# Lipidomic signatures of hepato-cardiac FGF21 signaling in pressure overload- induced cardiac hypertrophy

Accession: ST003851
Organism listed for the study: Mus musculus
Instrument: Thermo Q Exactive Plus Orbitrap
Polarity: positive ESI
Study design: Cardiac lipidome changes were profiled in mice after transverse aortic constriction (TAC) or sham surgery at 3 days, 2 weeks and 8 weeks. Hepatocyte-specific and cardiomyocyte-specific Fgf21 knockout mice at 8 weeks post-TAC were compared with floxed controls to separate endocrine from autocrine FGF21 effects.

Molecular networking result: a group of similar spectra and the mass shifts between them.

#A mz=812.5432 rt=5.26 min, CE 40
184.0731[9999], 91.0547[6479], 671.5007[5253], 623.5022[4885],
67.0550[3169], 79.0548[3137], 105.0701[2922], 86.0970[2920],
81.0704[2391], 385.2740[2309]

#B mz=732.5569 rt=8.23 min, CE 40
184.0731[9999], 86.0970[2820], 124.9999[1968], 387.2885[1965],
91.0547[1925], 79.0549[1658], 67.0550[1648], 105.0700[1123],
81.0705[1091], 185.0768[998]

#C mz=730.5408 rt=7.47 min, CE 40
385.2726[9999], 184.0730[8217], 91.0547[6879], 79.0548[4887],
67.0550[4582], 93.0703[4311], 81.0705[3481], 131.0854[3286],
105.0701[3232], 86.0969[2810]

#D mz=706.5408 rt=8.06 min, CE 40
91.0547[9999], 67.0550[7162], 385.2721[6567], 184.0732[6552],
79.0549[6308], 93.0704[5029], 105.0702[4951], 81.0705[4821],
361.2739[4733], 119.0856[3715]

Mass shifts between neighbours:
B vs C: delta m/z 2.0161, +H2
C vs D: delta m/z 24.0000, +C2
A vs C: delta m/z 82.0024, +C4H2O2

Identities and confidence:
B: Fragments are those of a phosphatidylcholine. Mass fits PC 32:1, C40H78NO8P, as [M+H]+.
C: Level 3: PC 32:2 | C40H76NO8P | [M+H]+.
D: PC 30:0, C38H76NO8P, [M+H]+; phosphatidylcholine by its class-specific fragments.
A: Fragments: 671.5007 C38H72O7P+, 184.0731 C5H15NO4P+, 91.0547 C7H7+, 67.0550 C5H7+. Composition C44H79NO10P+; not identified further. Class: Glycerophospholipids. Confidence 0.94.
